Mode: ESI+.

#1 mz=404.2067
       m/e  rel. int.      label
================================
   69.0346          4
   93.0702          4
  105.0699         41    C8H9+
  119.0490          2
  121.0645         30   C8H9O+
  129.0533          6
  147.0648          7 C6H11O4+
  265.1071          2
  267.1224         20 C14H19O5+
  281.1022          4 C14H17O6+
  369.1690          5 C22H25O5+ (H2O + NH3 lost)
  387.1799        100 C22H27O6+ (NH3 lost)
  404.2068         39 precursor
ID: C22H30NO6+; most likely C22H26O6 as [M+NH4]+. No structure assigned. Retention time: 29 s.
Candidates for C22H26O6 [M+NH4]+, with the chance of each: 47% Cc1ccc(C2OC3COC(c4ccc(C)cc4)OC3C(C(O)CO)O2)cc1; 6% Cc1cccc(C2OC3COC(c4cccc(C)c4)OC3C(C(O)CO)O2)c1; 5% Cc1ccccc1C1OC2COC(c3ccccc3C)OC2C(C(O)CO)O1; 4% Cc1ccc(C2OCC(C3OC(c4ccc(C)cc4)OC3C(O)CO)O2)cc1; 38% not listed

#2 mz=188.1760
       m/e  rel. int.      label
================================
   55.0558          1
   58.0685          1
   72.0447          9  C3H6NO+
   72.0826         40
   84.0829          2
  100.0768         38 C5H10NO+ (*CCCNC(C)=O)
  111.0779          2
  112.1133          1
  114.0932          2
  117.1030          6 C5H13N2O+ (*NCCCNC(C)=O)
  125.0975          2
  128.0686          1
  128.1068          3
  143.0740          1
  153.0873          1
  156.1032          4
  170.1614          2
  171.1000          3
  171.1483         37 C9H19N2O+ (NH3 lost)
  188.1753        100 precursor
ID: Neutral formula C9H21N3O ([M+H]+); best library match N1-Acetylspermidine, SMILES CC(=O)NCCCNCCCCN. Stereochemistry is not determined. (Carboximidic acids and derivatives). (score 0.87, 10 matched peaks). Retention time: 30 s.

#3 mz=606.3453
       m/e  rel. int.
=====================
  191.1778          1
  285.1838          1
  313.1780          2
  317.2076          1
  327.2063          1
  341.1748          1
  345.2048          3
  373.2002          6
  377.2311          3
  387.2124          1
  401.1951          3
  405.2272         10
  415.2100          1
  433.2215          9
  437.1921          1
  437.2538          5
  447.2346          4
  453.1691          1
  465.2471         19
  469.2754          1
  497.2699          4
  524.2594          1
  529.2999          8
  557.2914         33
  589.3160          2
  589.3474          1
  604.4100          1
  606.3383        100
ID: Not annotated. Retention time: 37 s.

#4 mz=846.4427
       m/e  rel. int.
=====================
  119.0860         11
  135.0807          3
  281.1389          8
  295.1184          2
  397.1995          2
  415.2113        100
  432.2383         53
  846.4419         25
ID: No confident match or formula. Retention time: 38 s.

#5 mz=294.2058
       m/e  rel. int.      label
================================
   57.0721          3
  137.0583          4
  161.0948         40
  165.0532         13
  175.1108          7 C12H15O+
  179.1073         10 C11H15O2+
  203.1064         27
  221.1175        100 C13H17O3+ (C4H11N lost)
  277.1804         23 C17H25O3+ (NH3 lost)
  294.2066         42 precursor
ID: The ion is C17H28NO3+. Class: Benzene and substituted derivatives. Retention time: 54 s.

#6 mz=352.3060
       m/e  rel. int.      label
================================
   74.0979          7
   89.0610          8
  133.0857          7
  177.1119          3
  195.1218         27 C8H19O5+
  335.2786        100 C18H39O5+ (NH3 lost)
  352.3075         29 precursor
ID: C18H42NO5+; most likely C18H38O5 as [M+NH4]+. No structure assigned. Class: Organooxygen compounds. Retention time: 72 s.
Candidates for C18H38O5 [M+NH4]+, with the chance of each: 49% 2-[2-[2-(2-decoxyethoxy)ethoxy]ethoxy]ethanol, CCCCCCCCCCOCCOCCOCCOCCO; 4% 2-[2-[2-[2-(8-methylnonoxy)ethoxy]ethoxy]ethoxy]ethanol, CC(C)CCCCCCCOCCOCCOCCOCCO; 47% not listed

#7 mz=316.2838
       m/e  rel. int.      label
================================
   55.0557          2
   69.0728          2
   70.0654          3
   83.0883          2
   88.0759          7 C4H10NO+
   91.0549         13    C7H7+
   92.0583          6
  106.0853         18 C4H12NO2+
  115.0550         13
  116.0596          6
  117.0700         76    C9H9+
  118.0737         52
  119.0901          2
  123.0824          3
  123.1218          2
  137.0901          3
  175.1435          2
  194.1040          3
  195.1119          3
  196.1216          4
  221.2413          2
  245.2262          2
  253.1940          3
  255.2318         16 C16H31O2+ (C2H7NO lost)
  256.1088          3
  257.1463          3
  263.2310          4
  281.2448         12
  298.2675          2
  299.1848          2
  299.2064         11
  299.2544          7
  299.2706          2
  316.2837        100 precursor
ID: The ion is C18H38NO3+. Retention time: 90 s.

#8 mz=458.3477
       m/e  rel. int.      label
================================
   71.0868          2
   89.0602          3
  121.0648          7   C8H9O+
  133.0851          6
  165.0908          8 C10H13O2+
  177.1114          2
  209.1170          5 C12H17O3+
  247.2059          6 C17H27O+
  291.2319          8
  315.1805         48 C16H27O6+
  441.3207         84 C25H45O6+ (NH3 lost)
  458.3472        100 precursor
ID: C25H48NO6+; most likely C25H44O6 as [M+NH4]+. No structure assigned. Class: Benzene and substituted derivatives. Retention time: 90 s.
Candidates for C25H44O6 [M+NH4]+, with the chance of each: 50% CCCCCCC(C)(C)c1ccc(OCCOCCOCCOCCOCCO)cc1; 6% CCCCCCCCCc1ccc(OCCOCCOCCOCCOCCO)cc1; 4% CCC(C)CCC(CC)c1ccc(OCCOCCOCCOCCOCCO)cc1; 4% CCCCCC(C)(CC)c1ccc(OCCOCCOCCOCCOCCO)cc1; 36% not listed

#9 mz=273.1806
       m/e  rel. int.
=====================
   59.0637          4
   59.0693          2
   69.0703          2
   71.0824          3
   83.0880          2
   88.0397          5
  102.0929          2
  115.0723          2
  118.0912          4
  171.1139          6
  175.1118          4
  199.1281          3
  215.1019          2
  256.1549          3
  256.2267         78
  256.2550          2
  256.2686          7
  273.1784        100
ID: No annotation. Retention time: 92 s.

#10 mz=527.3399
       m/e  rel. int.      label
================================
  122.0714         20  C6H8N3+
  126.0368          2  C6H8NS+
  406.2762         23
  467.1502          1
  510.4011          2
  510.4302          1
  525.6557          1
  527.3400        100 precursor
ID: C30H47N4O2S+; most likely C30H47N4O2S as [M]+. No structure assigned. Class: Diazines. Retention time: 93 s.
Candidates for C30H47N4O2S [M]+, with the chance of each: 13% CCCCCC=CCC=CCCCCCCCC(=O)OCCc1sc[n+](Cc2cnc(C)nc2N)c1C (in silico); 6% CCCCCC=CCC=CCCCCCCCC(=O)Nc1nc(C)ncc1C[n+]1csc(CCO)c1C (in silico); 81% not listed

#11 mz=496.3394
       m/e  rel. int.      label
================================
   86.0971          1
  104.1070          5 C5H14NO+
  124.9992          1 C2H6O4P+
  184.0729         25 C5H15NO4P+
  258.1102          1
  313.2749          1 C19H37O3+
  419.2607          1
  478.3305         11 C24H49NO6P+ (H2O lost)
  494.7619          1
  496.3401        100 precursor
ID: lysophosphatidylcholine; LPC 16:0; C24H50NO7P; [M+H]+. Retention time: 96 s.

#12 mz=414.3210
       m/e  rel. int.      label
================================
   71.0884          2
   85.1030          2
   89.0597          4
  121.0643         11   C8H9O+
  133.0855          5
  147.0824          2
  165.0898         11
  177.1100          3
  183.1050          2
  209.1172          5 C12H17O3+
  247.2055          3
  271.1535         79 C14H23O5+
  291.2315          6
  294.1834          6
  334.3212          3
  397.2942        100 C23H41O5+ (NH3 lost)
  414.3191         92 precursor
ID: C23H44NO5+; most likely C23H40O5 as [M+NH4]+. No structure assigned. Retention time: 98 s.
Candidates for C23H40O5 [M+NH4]+, with the chance of each: 30% CCCCCCC(C)(C)c1ccc(OCCOCCOCCOCCO)cc1; 70% not listed

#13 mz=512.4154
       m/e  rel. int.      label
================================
   89.0606          6  C4H9O2+
  133.0859         11 C6H13O3+
  177.1111          6 C8H17O4+
  221.1391          2
  239.1479          2
  283.1747          2 C12H27O7+
  327.2022         49 C14H31O8+
  495.3867         17 C26H55O8+ (NH3 lost)
  512.4160        100 precursor
ID: C26H58NO8+; most likely C26H54O8 as [M+NH4]+. No structure assigned. Class: Organooxygen compounds. Retention time: 99 s.
Candidates for C26H54O8 [M+NH4]+, with the chance of each: 18% Dodecylheptaglycol, CCCCCCCCCCCCOCCOCCOCCOCCOCCOCCOCCO; 7% CCCCCCCCCCC(C)OCCOCCOCCOCCOCCOCCOCCO (in silico); 6% CCCCCCCC(CCCC)OCCOCCOCCOCCOCCOCCOCCO; 69% not listed

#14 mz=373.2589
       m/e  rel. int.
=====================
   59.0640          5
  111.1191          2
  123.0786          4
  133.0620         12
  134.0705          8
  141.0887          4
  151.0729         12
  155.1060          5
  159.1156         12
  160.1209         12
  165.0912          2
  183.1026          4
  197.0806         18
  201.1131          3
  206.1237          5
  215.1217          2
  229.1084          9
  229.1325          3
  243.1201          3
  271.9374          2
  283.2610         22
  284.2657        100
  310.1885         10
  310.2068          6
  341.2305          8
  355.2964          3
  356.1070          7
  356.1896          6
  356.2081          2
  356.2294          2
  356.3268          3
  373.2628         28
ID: No annotation. Retention time: 101 s.

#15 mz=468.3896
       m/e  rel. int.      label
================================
   89.0600         10
  133.0852         15
  177.1103         10
  195.1219          2
  239.1483          2
  283.1753         70 C12H27O7+
  451.3629         33 C24H51O7+ (NH3 lost)
  468.3899        100 precursor
ID: C24H54NO7+; most likely C24H50O7 as [M+NH4]+. No structure assigned. Class: Organooxygen compounds. Retention time: 101 s.
Candidates for C24H50O7 [M+NH4]+, with the chance of each: 45% Hexaethylene glycol monododecyl ether, CCCCCCCCCCCCOCCOCCOCCOCCOCCOCCO; 4% CCCCCCCCCCC(C)OCCOCCOCCOCCOCCOCCO (in silico); 3% CCCCCCCC(CCCC)OCCOCCOCCOCCOCCOCCO; 48% not listed

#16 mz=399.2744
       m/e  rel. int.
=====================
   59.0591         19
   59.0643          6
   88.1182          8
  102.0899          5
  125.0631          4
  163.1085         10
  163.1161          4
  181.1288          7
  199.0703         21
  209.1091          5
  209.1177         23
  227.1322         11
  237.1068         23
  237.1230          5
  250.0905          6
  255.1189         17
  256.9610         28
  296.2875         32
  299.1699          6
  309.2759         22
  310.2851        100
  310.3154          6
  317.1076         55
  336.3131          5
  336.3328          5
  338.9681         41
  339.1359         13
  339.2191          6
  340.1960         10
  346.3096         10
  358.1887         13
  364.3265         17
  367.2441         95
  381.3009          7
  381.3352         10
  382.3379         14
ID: No annotation. Retention time: 105 s.

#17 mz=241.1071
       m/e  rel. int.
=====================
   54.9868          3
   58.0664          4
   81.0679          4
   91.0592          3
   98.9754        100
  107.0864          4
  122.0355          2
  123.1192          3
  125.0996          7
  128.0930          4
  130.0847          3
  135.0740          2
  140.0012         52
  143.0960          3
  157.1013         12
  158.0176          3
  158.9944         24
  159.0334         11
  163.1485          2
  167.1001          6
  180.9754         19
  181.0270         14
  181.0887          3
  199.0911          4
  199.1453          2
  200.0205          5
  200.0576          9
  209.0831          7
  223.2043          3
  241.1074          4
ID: Not annotated. Retention time: 110 s.

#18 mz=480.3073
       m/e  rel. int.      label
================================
  265.2516          2
  308.2941          3 C20H38NO+
  339.2901         42 C21H39O3+
  419.2513          2
  462.2986         19 C23H45NO6P+ (H2O lost)
  480.3113        100 precursor
ID: Fragments are those of a lysophosphatidylethanolamine. Mass fits LPE 18:1, C23H46NO7P, as [M+H]+. The chain is known only by its carbons and double bonds. Retention time: 113 s.

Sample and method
Organism: Homo sapiens
Run details: method: positive mode QTOF lipidomics; genotype: non-targeting shRNA control; strain: HuH-7 Lok; time: 24 h; material: cultured hepatoma cells; medium: delipidated serum DMEM; treatment: oleic acid 200 uM
Data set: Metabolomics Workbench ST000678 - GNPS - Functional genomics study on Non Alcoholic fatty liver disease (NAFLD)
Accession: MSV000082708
